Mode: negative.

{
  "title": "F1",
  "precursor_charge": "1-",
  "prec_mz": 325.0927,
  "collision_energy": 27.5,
  "peaks": [[179.0560, 1000, "C6H11O6-"], [163.0400, 451, "C9H7O3-"], [119.0502, 361, "C8H7O-"], [75.0087, 332, "C2H3O3-"], [161.0455, 195, "C6H9O5-"], [325.0921, 111, "C15H17O8- (precursor)"], [143.0348, 80, "C6H7O4-"], [81.0344, 63, "C5H5O-"], [59.0138, 59, "C2H3O2-"], [72.9931, 44, "C2HO3-"], [73.0294, 44, "C3H5O2-"], [125.0246, 43, "C6H5O3-"], [71.0137, 42, "C3H3O2-"], [180.0603, 38], [99.0087, 34], [71.0500, 32], [164.0438, 26], [87.0089, 20]]
}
Likely formula C15H18O8 ([M-H]-, ion C15H17O8-). Estimated probability 1.00.

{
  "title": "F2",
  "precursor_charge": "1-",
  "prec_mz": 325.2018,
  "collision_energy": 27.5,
  "peaks": [[209.1181, 1000, "C12H17O3-"], [307.1913, 559, "C18H27O4- loss of H2O"], [325.2018, 243, "C18H29O5- (precursor)"], [197.1181, 110, "C11H17O3-"], [185.1181, 93, "C10H17O3-"], [127.0765, 83, "C7H11O2-"], [83.0502, 68, "C5H7O-"], [227.1287, 61, "C12H19O4- loss of C6H10O"], [308.1943, 61], [210.1212, 54], [163.1129, 52, "C11H15O-"], [238.1205, 48], [165.1283, 40, "C11H17O-"], [289.1805, 40, "C18H25O3- loss of 2 H2O"], [99.0813, 26], [84.0218, 24], [71.0138, 23], [139.0764, 22], [256.1305, 22], [125.0971, 21]]
}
Likely formula C18H30O5 ([M-H]-, ion C18H29O5-). Estimated probability 0.99.

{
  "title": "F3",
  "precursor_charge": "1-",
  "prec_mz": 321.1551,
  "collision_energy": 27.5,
  "peaks": [[59.0138, 1000, "C2H3O2-"], [89.0245, 46, "C3H5O3-"], [71.0137, 36], [205.1228, 33], [113.0247, 23], [101.0243, 21]]
}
Likely formula C14H26O8 ([M-H]-, ion C14H25O8-). Estimated probability 0.72.

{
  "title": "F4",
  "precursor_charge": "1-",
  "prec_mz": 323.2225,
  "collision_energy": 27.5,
  "peaks": [[323.2225, 1000, "C19H31O4- (precursor)"], [291.1965, 421, "C18H27O3- loss of CH4O"], [197.1182, 342, "C11H17O3-"], [59.0137, 97, "C2H3O2-"], [181.1236, 73, "C11H17O2-"], [213.1502, 69, "C12H21O3-"], [308.1995, 67, "C18H28O4-•"], [220.1468, 66, "C14H20O2-•"], [273.1867, 65, "C18H25O2- loss of CH6O2"], [305.2117, 57, "C19H29O3- loss of H2O"], [111.0815, 51, "C7H11O-"], [239.1290, 40, "C13H19O4- loss of C6H12"], [163.1125, 36, "C11H15O-"], [125.0976, 35, "C8H13O-"], [241.1447, 35, "C13H21O4- loss of C6H10"], [292.2005, 32], [165.1283, 28, "C11H17O-"], [123.0817, 27, "C8H11O-"], [151.1125, 27, "C10H15O-"], [109.0657, 24, "C7H9O-"], [137.0967, 23, "C9H13O-"], [225.1489, 23]]
}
Likely formula C19H32O4 ([M-H]-, ion C19H31O4-). Estimated probability 0.97.

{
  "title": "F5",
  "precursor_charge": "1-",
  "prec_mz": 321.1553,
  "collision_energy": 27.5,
  "peaks": [[59.0138, 1000, "C2H3O2-"], [96.9601, 114], [173.1181, 65, "C9H17O3-"], [71.0137, 37], [101.0244, 36], [261.1345, 33], [321.1552, 24, "C14H25O8- (precursor)"], [85.0296, 23], [279.1460, 20]]
}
The ion is C14H25O8-. Estimated probability 1.00.

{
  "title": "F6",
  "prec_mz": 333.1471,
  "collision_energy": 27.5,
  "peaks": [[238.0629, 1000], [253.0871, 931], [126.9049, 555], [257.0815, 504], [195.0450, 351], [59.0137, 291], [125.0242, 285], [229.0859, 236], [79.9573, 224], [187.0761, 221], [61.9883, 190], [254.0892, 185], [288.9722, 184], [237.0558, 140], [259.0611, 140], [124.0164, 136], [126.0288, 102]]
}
Unassigned.

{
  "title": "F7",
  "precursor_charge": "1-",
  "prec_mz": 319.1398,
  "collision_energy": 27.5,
  "peaks": [[59.0138, 1000, "C2H3O2-"], [319.1396, 964, "C14H23O8- (precursor)"], [71.0138, 778, "C3H3O2-"], [128.0354, 673], [101.0244, 649, "C4H5O3-"], [89.0244, 386, "C3H5O3-"], [85.0407, 367], [157.0618, 360], [85.0296, 312, "C4H5O2-"], [113.0245, 302, "C5H5O3-"], [286.1042, 242], [73.0294, 222, "C3H5O2-"], [119.0349, 184, "C4H7O4-"], [161.0452, 136, "C6H9O5-"], [174.0229, 131], [83.0137, 126, "C4H3O2-"], [275.1496, 120, "C13H23O6- loss of CO2"], [196.0730, 114], [99.0089, 110, "C4H3O3-"], [268.0934, 99], [127.0513, 93], [87.0563, 89]]
}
Likely formula C14H24O8 ([M-H]-, ion C14H23O8-). Estimated probability 0.98.

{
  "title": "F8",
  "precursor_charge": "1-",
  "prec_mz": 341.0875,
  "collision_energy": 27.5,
  "peaks": [[195.0508, 1000, "C6H11O7-"], [341.0872, 607, "C15H17O9- (precursor)"], [177.0403, 563, "C6H9O6-"], [163.0400, 437, "C9H7O3-"], [75.0087, 406, "C2H3O3-"], [119.0502, 366, "C8H7O-"], [129.0193, 207, "C5H5O4-"], [59.0138, 190, "C2H3O2-"], [71.0138, 156, "C3H3O2-"], [85.0294, 138, "C4H5O2-"], [87.0088, 102, "C3H3O3-"], [57.0345, 79, "C3H5O-"], [89.0244, 70, "C3H5O3-"], [99.0088, 65, "C4H3O3-"], [159.0303, 65, "C6H7O5-"], [145.0296, 55, "C9H5O2-"], [323.0758, 39], [101.0243, 38], [161.0609, 34], [72.9931, 31], [111.0088, 30], [73.0293, 28]]
}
The ion is C15H17O9-. Estimated probability 1.00.

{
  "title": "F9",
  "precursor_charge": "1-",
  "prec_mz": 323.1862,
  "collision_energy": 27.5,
  "peaks": [[71.0502, 1000, "C4H7O-"], [237.1492, 801, "C14H21O3- loss of C4H6O2"], [287.1649, 769, "C18H23O3- loss of 2 H2O"], [305.1754, 765, "C18H25O4- loss of H2O"], [59.0139, 736, "C2H3O2-"], [95.0503, 546, "C6H7O-"], [109.0656, 396, "C7H9O-"], [189.1279, 364, "C13H17O-"], [249.1492, 355, "C15H21O3- loss of C3H6O2"], [243.1763, 344, "C17H23O- loss of CH4O4"], [305.2122, 313], [205.1600, 194, "C14H21O-"], [165.0920, 183, "C10H13O2-"], [323.1884, 159, "C18H27O5- (precursor)"], [57.0347, 144, "C3H5O-"], [135.0810, 129, "C9H11O-"], [121.0661, 128, "C8H9O-"], [306.1798, 117], [71.0137, 110, "C3H3O2-"], [119.0498, 103, "C8H7O-"], [127.0763, 102, "C7H11O2-"], [221.1179, 101, "C13H17O3-"]]
}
The ion is C18H27O5-. Estimated probability 1.00.

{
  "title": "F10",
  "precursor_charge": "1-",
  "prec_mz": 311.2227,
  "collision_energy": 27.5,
  "peaks": [[311.2225, 1000, "C18H31O4- (precursor)"], [293.2122, 193, "C18H29O3- loss of H2O"], [211.1339, 185, "C12H19O3-"], [197.1181, 115, "C11H17O3-"], [129.0923, 59, "C7H13O2-"], [171.1027, 57, "C9H15O3-"], [193.1229, 47, "C12H17O2-"], [199.1338, 45, "C11H19O3-"], [181.1233, 36, "C11H17O2-"], [113.0978, 35, "C7H13O-"], [169.1236, 32, "C10H17O2-"], [99.0816, 31, "C6H11O-"], [59.0138, 29, "C2H3O2-"], [183.1387, 22, "C11H19O2-"], [139.1128, 17, "C9H15O-"], [294.2144, 17], [275.2011, 16], [97.0293, 11, "C5H5O2-"], [121.1026, 11, "C9H13-"], [212.1371, 11], [185.1178, 10, "C10H17O3-"], [265.2175, 10, "C17H29O2- loss of CH2O2"]]
}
The ion is C18H31O4-. Estimated probability 1.00.

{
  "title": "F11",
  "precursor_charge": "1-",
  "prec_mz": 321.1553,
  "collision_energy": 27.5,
  "peaks": [[59.0138, 1000, "C2H3O2-"], [71.0138, 33], [101.0244, 29]]
}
Likely formula C14H26O8 ([M-H]-, ion C14H25O8-). Estimated probability 0.72.

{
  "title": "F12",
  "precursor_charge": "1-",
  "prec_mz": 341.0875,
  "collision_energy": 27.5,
  "peaks": [[195.0509, 1000, "C6H11O7-"], [163.0400, 699, "C9H7O3-"], [119.0502, 451, "C8H7O-"], [75.0087, 254, "C2H3O3-"], [341.0874, 214, "C15H17O9- (precursor)"], [129.0194, 180, "C5H5O4-"], [177.0403, 175, "C6H9O6-"], [85.0295, 91, "C4H5O2-"], [159.0297, 83, "C6H7O5-"], [99.0089, 74, "C4H3O3-"], [71.0137, 73, "C3H3O2-"], [59.0138, 55, "C2H3O2-"], [164.0435, 43], [57.0345, 36], [87.0087, 35], [72.9930, 31], [196.0546, 31], [89.0245, 29], [111.0086, 24], [120.0536, 20]]
}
Likely formula C15H18O9 ([M-H]-, ion C15H17O9-). Estimated probability 1.00.
Ranked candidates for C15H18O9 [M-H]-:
- O=C(C=Cc1ccc(O)cc1)OC(C(=O)O)C(O)C(O)C(O)CO (in silico): 0.12
- O=C(C=Cc1ccc(O)cc1)OCC(O)C(O)C(O)C(O)C(=O)O (in silico): 0.03
- other: 0.85

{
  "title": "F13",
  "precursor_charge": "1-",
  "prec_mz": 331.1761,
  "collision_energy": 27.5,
  "peaks": [[213.1494, 1000, "C12H21O3-"], [59.0138, 210, "C2H3O2-"], [61.9883, 188], [183.1388, 153, "C11H19O2-"], [195.1389, 125, "C12H19O2-"], [331.1768, 56, "C16H27O7- (precursor)"], [214.1529, 54], [71.0138, 25]]
}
Precursor ion composition C16H27O7-; no structure assigned.

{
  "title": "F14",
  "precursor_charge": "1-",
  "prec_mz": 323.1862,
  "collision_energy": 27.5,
  "peaks": [[209.1182, 1000, "C12H17O3-"], [305.1754, 422, "C18H25O4- loss of H2O"], [237.1493, 381, "C14H21O3- loss of C4H6O2"], [59.0138, 302, "C2H3O2-"], [323.1863, 284, "C18H27O5- (precursor)"], [95.0503, 235, "C6H7O-"], [97.0658, 225, "C6H9O-"], [287.1656, 210, "C18H23O3- loss of 2 H2O"], [125.0975, 195, "C8H13O-"], [265.1438, 183], [185.1183, 170, "C10H17O3-"], [181.1235, 169, "C11H17O2-"], [225.1132, 161, "C12H17O4- loss of C6H10O"], [109.0660, 153, "C7H9O-"], [57.0345, 142, "C3H5O-"], [165.1288, 132, "C11H17O-"], [163.1129, 128, "C11H15O-"], [83.0137, 126, "C4H3O2-"], [191.1067, 115], [61.9882, 107], [71.0501, 105, "C4H7O-"], [279.1599, 102, "C16H23O4- loss of C2H4O"]]
}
The ion is C18H27O5-. Estimated probability 1.00.

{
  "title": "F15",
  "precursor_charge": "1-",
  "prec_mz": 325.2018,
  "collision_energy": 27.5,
  "peaks": [[307.1913, 1000, "C18H27O4- loss of H2O"], [209.1181, 627, "C12H17O3-"], [325.2018, 509, "C18H29O5- (precursor)"], [185.1179, 202, "C10H17O3-"], [127.0767, 193, "C7H11O2-"], [171.1031, 174, "C9H15O3-"], [197.1182, 167, "C11H17O3-"], [153.0923, 154, "C9H13O2-"], [289.1822, 146, "C18H25O3- loss of 2 H2O"], [125.0971, 77, "C8H13O-"], [308.1947, 77], [71.0135, 65, "C3H3O2-"], [59.0137, 63, "C2H3O2-"], [238.1206, 59], [211.1331, 56], [97.0658, 49, "C6H9O-"], [95.0502, 48, "C6H7O-"], [139.0763, 44, "C8H11O2-"], [210.1211, 44], [83.0505, 42, "C5H7O-"], [227.1283, 37], [256.1316, 37]]
}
Likely formula C18H30O5 ([M-H]-, ion C18H29O5-). Estimated probability 0.99.

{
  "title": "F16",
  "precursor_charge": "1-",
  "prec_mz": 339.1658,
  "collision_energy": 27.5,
  "peaks": [[59.0138, 1000, "C2H3O2-"], [279.1447, 107, "C12H23O7- loss of C2H4O2"], [177.0192, 50, "C9H5O4-"], [101.0246, 36], [161.0453, 36], [85.0296, 31], [131.0353, 27], [71.0138, 26]]
}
The ion is C14H27O9-. Estimated probability 1.00.

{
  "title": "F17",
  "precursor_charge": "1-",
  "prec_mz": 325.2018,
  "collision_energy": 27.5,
  "peaks": [[227.1288, 1000, "C12H19O4- loss of C6H10O"], [199.1339, 297, "C11H19O3-"], [229.1442, 108, "C12H21O4- loss of C6H8O"], [307.1917, 107, "C18H27O4- loss of H2O"], [197.1179, 106, "C11H17O3-"], [209.1182, 70, "C12H17O3-"], [228.1325, 59], [58.0060, 48], [325.2009, 38, "C18H29O5- (precursor)"], [153.1283, 37], [151.1125, 36], [215.1279, 30], [127.0762, 27], [59.0136, 23], [289.1800, 23], [97.0660, 21], [181.1230, 21]]
}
Likely formula C18H30O5 ([M-H]-, ion C18H29O5-). Likely class: Fatty Acyls. Estimated probability 0.98.

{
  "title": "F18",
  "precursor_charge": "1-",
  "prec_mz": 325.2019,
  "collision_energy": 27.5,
  "peaks": [[227.1287, 1000, "C12H19O4- loss of C6H10O"], [229.1443, 342, "C12H21O4- loss of C6H8O"], [199.1338, 322, "C11H19O3-"], [307.1912, 168, "C18H27O4- loss of H2O"], [197.1180, 167, "C11H17O3-"], [215.1287, 109, "C11H19O4-"], [151.1129, 104, "C10H15O-"], [153.1283, 88, "C10H17O-"], [209.1181, 86, "C12H17O3-"], [228.1320, 68], [127.0765, 64, "C7H11O2-"], [325.2025, 60, "C18H29O5- (precursor)"], [58.0059, 50], [115.0763, 41, "C6H11O2-"], [289.1812, 40, "C18H25O3- loss of 2 H2O"], [97.0660, 37], [171.1030, 34], [165.1284, 31], [181.1236, 30], [59.0136, 28], [297.2074, 28], [155.1442, 25]]
}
Likely formula C18H30O5 ([M-H]-, ion C18H29O5-). Likely class: Fatty Acyls. Estimated probability 0.99.

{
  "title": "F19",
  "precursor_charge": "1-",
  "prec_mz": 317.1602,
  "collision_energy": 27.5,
  "peaks": [[225.1131, 1000, "C12H17O4- loss of C3H8O3"], [317.1603, 928, "C15H25O7- (precursor)"], [243.1236, 906, "C12H19O5- loss of C3H6O2"], [181.1233, 670, "C11H17O2-"], [207.1025, 454, "C12H15O3-"], [199.1338, 382, "C11H19O3-"], [99.0087, 304, "C4H3O3-"], [163.1127, 190, "C11H15O-"], [59.0137, 121, "C2H3O2-"], [125.0972, 106, "C8H13O-"], [91.0400, 92, "C3H7O3-"], [71.0502, 59, "C4H7O-"], [226.1161, 52], [89.0243, 51, "C3H5O3-"], [97.0294, 51, "C5H5O2-"], [71.0138, 50, "C3H3O2-"], [244.1270, 48], [273.1245, 46], [182.1263, 40], [258.0921, 36], [97.0657, 35], [208.1065, 33]]
}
The ion is C15H25O7-. Estimated probability 1.00.

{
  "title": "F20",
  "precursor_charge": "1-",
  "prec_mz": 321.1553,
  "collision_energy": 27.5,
  "peaks": [[59.0138, 1000, "C2H3O2-"], [89.0243, 49, "C3H5O3-"], [71.0137, 48, "C3H3O2-"], [101.0245, 32], [96.9603, 27], [119.0350, 21]]
}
Likely formula C14H26O8 ([M-H]-, ion C14H25O8-). Estimated probability 0.72.

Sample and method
Study organism: Robinia pseudoacacia
Instrument: Q Exactive
Dataset: Reference metabolome of Robinia pseudoacacia, several tissues, redundant spectra removed
